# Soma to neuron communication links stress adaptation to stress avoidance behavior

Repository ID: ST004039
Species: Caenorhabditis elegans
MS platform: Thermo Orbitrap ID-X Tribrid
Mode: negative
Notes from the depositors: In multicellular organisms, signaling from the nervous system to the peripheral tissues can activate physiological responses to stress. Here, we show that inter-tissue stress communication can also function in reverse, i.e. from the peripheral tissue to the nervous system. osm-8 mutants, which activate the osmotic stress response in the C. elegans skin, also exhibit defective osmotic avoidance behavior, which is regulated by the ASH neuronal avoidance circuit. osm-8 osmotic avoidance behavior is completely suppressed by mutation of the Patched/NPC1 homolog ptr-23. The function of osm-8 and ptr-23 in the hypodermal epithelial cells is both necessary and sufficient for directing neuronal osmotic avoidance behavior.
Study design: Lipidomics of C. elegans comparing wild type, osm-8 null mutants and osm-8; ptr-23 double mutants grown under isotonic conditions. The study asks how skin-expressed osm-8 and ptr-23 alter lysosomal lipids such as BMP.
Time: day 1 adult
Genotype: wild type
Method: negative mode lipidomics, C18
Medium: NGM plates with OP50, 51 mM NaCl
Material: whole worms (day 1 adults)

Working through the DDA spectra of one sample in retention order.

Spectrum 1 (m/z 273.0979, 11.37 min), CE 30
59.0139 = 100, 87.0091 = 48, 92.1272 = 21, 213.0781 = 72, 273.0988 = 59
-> The ion is C12H17O7-.
Peak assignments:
273.0988 precursor
87.0091 C3H3O3-
59.0139 C2H3O2-

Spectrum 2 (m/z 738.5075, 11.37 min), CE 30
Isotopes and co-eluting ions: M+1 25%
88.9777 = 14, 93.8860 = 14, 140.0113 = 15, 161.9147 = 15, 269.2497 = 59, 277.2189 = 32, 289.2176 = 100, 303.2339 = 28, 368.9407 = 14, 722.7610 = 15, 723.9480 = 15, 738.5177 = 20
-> phosphatidylethanolamine; PE 17:0_19:4; C41H74NO8P; [M-H]-.
Peak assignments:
303.2339 C20H31O2-
289.2176 C19H29O2-
140.0113 C2H7NO4P-

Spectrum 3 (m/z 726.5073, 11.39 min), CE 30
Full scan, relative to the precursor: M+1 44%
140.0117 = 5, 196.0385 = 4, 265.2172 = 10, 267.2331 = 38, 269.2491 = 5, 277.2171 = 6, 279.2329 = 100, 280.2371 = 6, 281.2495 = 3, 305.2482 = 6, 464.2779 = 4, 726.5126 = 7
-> phosphatidylethanolamine; PE 17:1_18:2; C40H74NO8P; [M-H]-.
Peak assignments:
726.5126 precursor
305.2482 C20H33O2-
279.2329 C18H31O2-
277.2171 C18H29O2-
269.2491 C17H33O2-
267.2331 C17H31O2-
265.2172 C17H29O2-
140.0117 C2H7NO4P-

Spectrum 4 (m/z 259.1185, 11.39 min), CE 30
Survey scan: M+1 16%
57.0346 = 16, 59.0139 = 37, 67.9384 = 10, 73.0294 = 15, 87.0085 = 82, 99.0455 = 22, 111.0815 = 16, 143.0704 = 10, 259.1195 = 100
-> The ion is C12H19O6-.
Peak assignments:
259.1195 precursor
111.0815 C7H11O-
99.0455 C5H7O2-
87.0085 C3H3O3-
73.0294 C3H5O2-
59.0139 C2H3O2-
57.0346 C3H5O-

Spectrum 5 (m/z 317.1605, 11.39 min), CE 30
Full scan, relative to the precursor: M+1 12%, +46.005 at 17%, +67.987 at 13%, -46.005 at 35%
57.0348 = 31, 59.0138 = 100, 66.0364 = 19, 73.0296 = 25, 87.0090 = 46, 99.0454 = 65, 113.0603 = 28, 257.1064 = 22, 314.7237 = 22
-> The ion is C15H25O7-.
Peak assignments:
113.0603 C6H9O2-
99.0454 C5H7O2-
87.0090 C3H3O3-
73.0296 C3H5O2-
59.0138 C2H3O2-
57.0348 C3H5O-

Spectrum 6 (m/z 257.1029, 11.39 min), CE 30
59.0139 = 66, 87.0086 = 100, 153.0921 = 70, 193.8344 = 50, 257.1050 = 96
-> The ion is C12H17O6-.
Peak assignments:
257.1050 precursor
153.0921 C9H13O2-
87.0086 C3H3O3-
59.0139 C2H3O2-

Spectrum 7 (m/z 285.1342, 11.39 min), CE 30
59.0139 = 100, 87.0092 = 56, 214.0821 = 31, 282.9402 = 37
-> The ion is C14H21O6-.
Peak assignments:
87.0092 C3H3O3-
59.0139 C2H3O2-

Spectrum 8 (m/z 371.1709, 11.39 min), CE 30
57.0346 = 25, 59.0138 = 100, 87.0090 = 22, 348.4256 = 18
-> The ion is C18H27O8-.
Peak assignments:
87.0090 C3H3O3-
59.0138 C2H3O2-
57.0346 C3H5O-

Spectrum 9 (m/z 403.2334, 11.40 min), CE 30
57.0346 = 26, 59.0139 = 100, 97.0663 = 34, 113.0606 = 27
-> The ion is C20H35O8-.
Peak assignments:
113.0606 C6H9O2-
97.0663 C6H9O-
59.0139 C2H3O2-
57.0346 C3H5O-

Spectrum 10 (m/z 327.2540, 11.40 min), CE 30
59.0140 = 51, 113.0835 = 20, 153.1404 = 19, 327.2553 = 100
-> The ion is C19H35O4-.
Peak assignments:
327.2553 precursor
59.0140 C2H3O2-

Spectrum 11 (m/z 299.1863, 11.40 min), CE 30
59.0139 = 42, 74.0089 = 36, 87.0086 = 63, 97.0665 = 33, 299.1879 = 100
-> The ion is C16H27O5-.
Peak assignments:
299.1879 precursor
97.0665 C6H9O-
87.0086 C3H3O3-
59.0139 C2H3O2-

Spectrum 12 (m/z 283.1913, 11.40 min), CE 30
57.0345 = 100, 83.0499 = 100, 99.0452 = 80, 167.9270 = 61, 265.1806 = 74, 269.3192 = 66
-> The ion is C16H27O4-.
Peak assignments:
265.1806 C16H25O3- loss of H2O
99.0452 C5H7O2-
83.0499 C5H7O-
57.0345 C3H5O-
Structure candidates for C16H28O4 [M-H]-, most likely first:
12-(3-acetyloxiran-2-yl)dodecanoic acid, CC(=O)C1OC1CCCCCCCCCCCC(=O)O (0.22)
none of these (0.78)

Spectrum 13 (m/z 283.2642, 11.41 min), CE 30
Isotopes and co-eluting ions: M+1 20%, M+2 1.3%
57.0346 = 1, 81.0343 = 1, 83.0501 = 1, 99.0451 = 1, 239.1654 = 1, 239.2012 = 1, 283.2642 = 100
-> C18H35O2-; most likely C18H36O2 as [M-H]-. No structure assigned. Class: Fatty Acyls.
Peak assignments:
283.2642 precursor
239.2012 C15H27O2- loss of C3H8
99.0451 C5H7O2-
83.0501 C5H7O-
81.0343 C5H5O-
57.0346 C3H5O-

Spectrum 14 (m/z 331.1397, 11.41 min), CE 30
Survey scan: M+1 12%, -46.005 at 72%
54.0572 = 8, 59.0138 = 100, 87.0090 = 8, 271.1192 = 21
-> The ion is C15H23O8-.
Peak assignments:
271.1192 C13H19O6- loss of C2H4O2
87.0090 C3H3O3-
59.0138 C2H3O2-

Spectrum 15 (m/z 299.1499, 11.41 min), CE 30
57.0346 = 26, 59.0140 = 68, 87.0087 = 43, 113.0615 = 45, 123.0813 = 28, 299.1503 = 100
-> The ion is C15H23O6-.
Peak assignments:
299.1503 precursor
123.0813 C8H11O-
113.0615 C6H9O2-
87.0087 C3H3O3-
59.0140 C2H3O2-
57.0346 C3H5O-

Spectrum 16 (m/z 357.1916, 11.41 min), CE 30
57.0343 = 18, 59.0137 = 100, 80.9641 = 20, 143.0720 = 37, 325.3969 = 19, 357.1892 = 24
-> The ion is C18H29O7-.
Peak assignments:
357.1892 precursor
143.0720 C7H11O3-
59.0137 C2H3O2-
57.0343 C3H5O-

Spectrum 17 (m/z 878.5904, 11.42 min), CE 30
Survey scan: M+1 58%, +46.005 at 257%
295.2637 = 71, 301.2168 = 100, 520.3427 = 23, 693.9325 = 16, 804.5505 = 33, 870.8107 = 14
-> phosphatidylcholine; PC 19:1_20:5; C47H82NO8P; [M+CH3COO]-. Chain lengths come from the fragments; sn-positions and double-bond positions are open.
Peak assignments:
301.2168 C20H29O2-
295.2637 C19H35O2-

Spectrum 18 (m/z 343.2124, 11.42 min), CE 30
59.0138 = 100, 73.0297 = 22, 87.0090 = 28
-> The ion is C18H31O6-.
Peak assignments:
87.0090 C3H3O3-
73.0297 C3H5O2-
59.0138 C2H3O2-
